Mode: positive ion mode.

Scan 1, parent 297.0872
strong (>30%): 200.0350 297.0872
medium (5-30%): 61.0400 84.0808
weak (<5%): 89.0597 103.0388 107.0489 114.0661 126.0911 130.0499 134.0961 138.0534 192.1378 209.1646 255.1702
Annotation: Likely formula C11H18N2O4S ([M+Na]+, ion C11H18N2NaO4S+). Class: Carboxylic acids and derivatives. Another ion of the same compound would help confirm this. Confidence 0.90. Observed at 2.3 min.
Annotated peaks: 297.0872 C11H18N2NaO4S+ precursor; 200.0350 C6H11NNaO3S+ (loss of C5H7NO); 138.0534 C5H9NNaO2+; 134.0961 C9H12N+; 130.0499 C5H8NO3+; 126.0911 C7H12NO+; 84.0808 C5H10N+

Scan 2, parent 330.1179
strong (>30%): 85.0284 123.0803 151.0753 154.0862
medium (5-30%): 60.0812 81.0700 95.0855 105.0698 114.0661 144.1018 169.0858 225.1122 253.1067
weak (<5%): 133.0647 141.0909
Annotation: Best ion formula, uncertain: C14H20NO8+. Confidence 0.75. Observed at 2.4 min.
Annotated peaks: 253.1067 C13H17O5+ (loss of CH3NO3); 225.1122 C12H17O4+; 169.0858 C9H13O3+; 154.0862 C8H12NO2+; 151.0753 C9H11O2+; 144.1018 C7H14NO2+; 123.0803 C8H11O+; 105.0698 C8H9+; 95.0855 C7H11+; 85.0284 C4H5O2+; 81.0700 C6H9+; 60.0812 C3H10N+

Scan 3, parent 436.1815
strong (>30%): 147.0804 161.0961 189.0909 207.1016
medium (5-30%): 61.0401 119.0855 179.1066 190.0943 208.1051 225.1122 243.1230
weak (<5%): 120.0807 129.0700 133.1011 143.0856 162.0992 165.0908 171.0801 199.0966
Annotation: Likely formula C18H26O11 ([M+NH4]+, ion C18H30NO11+). Confidence 0.99. Observed at 2.5 min.
Annotated peaks: 243.1230 C12H19O5+; 225.1122 C12H17O4+; 207.1016 C12H15O3+; 189.0909 C12H13O2+; 179.1066 C11H15O2+; 161.0961 C11H13O+; 147.0804 C10H11O+; 119.0855 C9H11+

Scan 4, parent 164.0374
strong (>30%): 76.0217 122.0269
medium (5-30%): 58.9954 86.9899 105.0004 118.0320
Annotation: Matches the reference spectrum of N-acetyl-l-cysteine. Formula C5H9NO3S, ion [M+H]+, structure C(CS)(NC(C)=O)C(=O)O. Observed at 2.5 min.
Annotated peaks: 122.0269 C3H8NO2S+ (loss of C2H2O); 118.0320 C4H8NOS+ (loss of CH2O2); 105.0004 C3H5O2S+ (loss of C2H5NO); 86.9899 C3H3OS+ (loss of C2H7NO2); 76.0217 C2H6NS+ (loss of C3H4O3); 58.9954 C2H3S+

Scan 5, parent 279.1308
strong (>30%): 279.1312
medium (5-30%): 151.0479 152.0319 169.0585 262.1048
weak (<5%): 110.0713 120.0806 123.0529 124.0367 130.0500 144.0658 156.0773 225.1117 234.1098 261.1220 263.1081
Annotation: Likely formula C12H20N2O4 ([M+Na]+, ion C12H20N2NaO4+). Confidence 0.97. Observed at 2.6 min.
Annotated peaks: 279.1312 C12H20N2NaO4+ precursor; 262.1048 C12H17NNaO4+ (loss of NH3); 261.1220 C12H18N2NaO3+ (loss of H2O); 234.1098 C11H17NNaO3+ (loss of CH3NO); 225.1117 C12H17O4+ (loss of H3N2Na); 169.0585 C5H10N2NaO3+; 152.0319 C5H7NNaO3+; 151.0479 C5H8N2NaO2+; 144.0658 C6H10NO3+; 130.0500 C5H8NO3+; 124.0367 C4H7NNaO2+; 123.0529 C4H8N2NaO+; 120.0806 C8H10N+
Possible structures for C12H20N2O4 [M+Na]+ (probability): 0.12 5-amino-2-(hept-2-enoylamino)-5-oxopentanoic acid, CCCCC=CC(=O)NC(CCC(N)=O)C(=O)O (in silico); 0.04 N(2)-[(2E)-3-methylhex-2-enoyl]-glutamine, CCCC(C)=CC(=O)NC(CCC(N)=O)C(=O)O; 0.84 something else

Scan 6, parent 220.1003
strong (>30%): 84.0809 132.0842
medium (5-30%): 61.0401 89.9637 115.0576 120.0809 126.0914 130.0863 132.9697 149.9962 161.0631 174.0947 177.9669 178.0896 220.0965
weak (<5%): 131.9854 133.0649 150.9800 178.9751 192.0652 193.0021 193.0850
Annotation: Likely formula C9H17NO3S ([M+H]+, ion C9H18NO3S+). Class: Carboxylic acids and derivatives. Confidence 0.99. Observed at 2.7 min.
Annotated peaks: 178.0896 C7H16NO2S+ (loss of C2H2O); 174.0947 C8H16NOS+ (loss of CH2O2); 161.0631 C7H13O2S+ (loss of C2H5NO); 133.0649 C9H9O+ (loss of H9NO2S); 132.0842 C6H14NS+ (loss of C3H4O3); 130.0863 C6H12NO2+ (loss of C3H6OS); 126.0914 C7H12NO+ (loss of C2H6O2S); 120.0809 C8H10N+; 115.0576 C6H11S+; 89.9637 CNO2S+; 84.0809 C5H10N+
Possible structures for C9H17NO3S [M+H]+ (probability): 0.18 2-acetamido-6-methylsulfanylhexanoic acid, CSCCCCC(NC(C)=O)C(=O)O (in silico); 0.82 something else

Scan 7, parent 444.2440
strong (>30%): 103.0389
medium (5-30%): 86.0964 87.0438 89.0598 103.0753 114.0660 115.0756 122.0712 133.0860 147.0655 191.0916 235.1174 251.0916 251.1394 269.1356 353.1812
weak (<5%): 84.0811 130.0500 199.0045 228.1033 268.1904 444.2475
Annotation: Likely formula C18H34O11 ([M+NH4]+, ion C18H38NO11+). Confidence 0.90. Observed at 2.5 min.
Annotated peaks: 444.2475 C18H38NO11+ precursor; 353.1812 C15H29O9+ (loss of C3H9NO2); 268.1904 C15H26NO3+; 235.1174 C10H19O6+; 191.0916 C8H15O5+; 147.0655 C6H11O4+; 133.0860 C6H13O3+; 115.0756 C6H11O2+; 103.0753 C5H11O2+; 103.0389 C4H7O3+; 89.0598 C4H9O2+; 87.0438 C4H7O2+
Possible structures for C18H34O11 [M+NH4]+ (probability): 0.12 CCOC(=O)COCCOCCOCCOCCOCCOCCOCC(=O)O (in silico); 0.05 COC(=O)COCCOCCOCCOCCOCCOCCOCC(=O)OC; 0.05 COC(=O)CCOCCOCCOCCOCCOCCOCCOCC(=O)O; 0.78 something else

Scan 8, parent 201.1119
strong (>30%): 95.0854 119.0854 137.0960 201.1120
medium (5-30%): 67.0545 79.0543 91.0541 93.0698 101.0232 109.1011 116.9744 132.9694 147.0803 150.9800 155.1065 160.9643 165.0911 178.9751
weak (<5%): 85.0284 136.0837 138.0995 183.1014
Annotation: Composition C10H17O4+; not identified further. Confidence 1.00. Observed at 2.4 min.
Annotated peaks: 201.1120 C10H17O4+ precursor; 183.1014 C10H15O3+ (loss of H2O); 165.0911 C10H13O2+ (loss of 2 H2O); 155.1065 C9H15O2+ (loss of CH2O2); 147.0803 C10H11O+ (loss of 3 H2O); 137.0960 C9H13O+ (loss of CH2O2 + H2O); 119.0854 C9H11+ (loss of CH6O4); 109.1011 C8H13+ (loss of C2H4O4); 101.0232 C4H5O3+; 95.0854 C7H11+; 93.0698 C7H9+; 91.0541 C7H7+; 85.0284 C4H5O2+; 79.0543 C6H7+; 67.0545 C5H7+

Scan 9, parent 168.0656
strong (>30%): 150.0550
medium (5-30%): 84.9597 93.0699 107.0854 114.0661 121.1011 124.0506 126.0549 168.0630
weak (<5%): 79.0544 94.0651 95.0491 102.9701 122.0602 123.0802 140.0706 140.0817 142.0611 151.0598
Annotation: Likely formula C8H9NO3 ([M+H]+, ion C8H10NO3+). Confidence 0.94. Observed at 2.3 min.
Annotated peaks: 150.0550 C8H8NO2+ (loss of H2O); 126.0549 C6H8NO2+ (loss of C2H2O); 95.0491 C6H7O+ (loss of C2H3NO2); 94.0651 C6H8N+ (loss of C2H2O3); 93.0699 C7H9+ (loss of CHNO3)

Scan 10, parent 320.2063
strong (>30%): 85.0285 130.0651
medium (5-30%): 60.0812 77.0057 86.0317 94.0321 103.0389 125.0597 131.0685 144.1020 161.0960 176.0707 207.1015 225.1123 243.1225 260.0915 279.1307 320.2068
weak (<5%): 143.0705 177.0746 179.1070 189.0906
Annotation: Lipid: CAR 8:0;O2 (C15H29NO6, [M+H]+). The places of the oxygens and of any double bond are not determined. Observed at 2.6 min.
Annotated peaks: 320.2068 C15H30NO6+ precursor; 243.1225 C12H19O5+ (loss of C3H11NO); 225.1123 C12H17O4+ (loss of C3H13NO2); 207.1015 C12H15O3+; 189.0906 C12H13O2+; 176.0707 C10H10NO2+; 161.0960 C11H13O+; 144.1020 C7H14NO2+; 130.0651 C9H8N+; 125.0597 C7H9O2+; 103.0389 C4H7O3+; 85.0285 C4H5O2+; 60.0812 C3H10N+

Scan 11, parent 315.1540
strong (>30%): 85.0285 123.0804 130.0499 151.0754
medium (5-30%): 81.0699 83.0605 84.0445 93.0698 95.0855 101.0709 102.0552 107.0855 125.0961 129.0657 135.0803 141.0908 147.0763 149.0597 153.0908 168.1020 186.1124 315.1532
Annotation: Likely formula C14H22N2O6 ([M+H]+, ion C14H23N2O6+). Confidence 0.78. Observed at 2.2 min.
Annotated peaks: 315.1532 C14H23N2O6+ precursor; 186.1124 C9H16NO3+; 168.1020 C9H14NO2+; 153.0908 C9H13O2+; 151.0754 C9H11O2+; 149.0597 C9H9O2+; 147.0763 C5H11N2O3+; 141.0908 C8H13O2+; 135.0803 C9H11O+; 130.0499 C5H8NO3+; 129.0657 C5H9N2O2+; 125.0961 C8H13O+; 123.0804 C8H11O+; 107.0855 C8H11+; 102.0552 C4H8NO2+; 101.0709 C4H9N2O+; 95.0855 C7H11+; 93.0698 C7H9+; 85.0285 C4H5O2+; 84.0445 C4H6NO+; 83.0605 C4H7N2+; 81.0699 C6H9+

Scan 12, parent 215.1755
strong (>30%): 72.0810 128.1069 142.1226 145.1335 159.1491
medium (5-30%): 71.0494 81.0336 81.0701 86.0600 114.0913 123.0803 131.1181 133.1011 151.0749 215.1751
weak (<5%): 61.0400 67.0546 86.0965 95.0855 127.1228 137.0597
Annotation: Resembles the [M+H]+ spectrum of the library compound (CCC(=O)NCCCCCNC(C)=O, m/z 201.1598); the precursor differs by +CH2. Ion C11H23N2O2+, neutral C11H22N2O2. The formula is firmer than the structure. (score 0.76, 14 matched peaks). Observed at 2.1 min.
Annotated peaks: 215.1751 C11H23N2O2+ precursor; 159.1491 C8H19N2O+ (loss of C3H4O); 145.1335 C7H17N2O+ (loss of C4H6O); 142.1226 C8H16NO+ (loss of C3H7NO); 131.1181 C6H15N2O+ (loss of C5H8O); 128.1069 C7H14NO+ (loss of C4H9NO); 127.1228 C7H15N2+ (loss of C4H8O2); 114.0913 C6H12NO+; 86.0965 C5H12N+; 86.0600 C4H8NO+; 72.0810 C4H10N+; 71.0494 C4H7O+

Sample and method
Sample origin: Homo sapiens
MS platform: Q Exactive
Study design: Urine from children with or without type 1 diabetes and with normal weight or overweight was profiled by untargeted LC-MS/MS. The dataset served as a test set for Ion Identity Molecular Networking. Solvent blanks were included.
Clinical group: type 1 diabetes, overweight
Method: C18 RP-UHPLC, positive mode, Q Exactive
Material: urine
Data set: IIN - Seed Urine Data
Tags: Urine, Diabetes, Human
Repository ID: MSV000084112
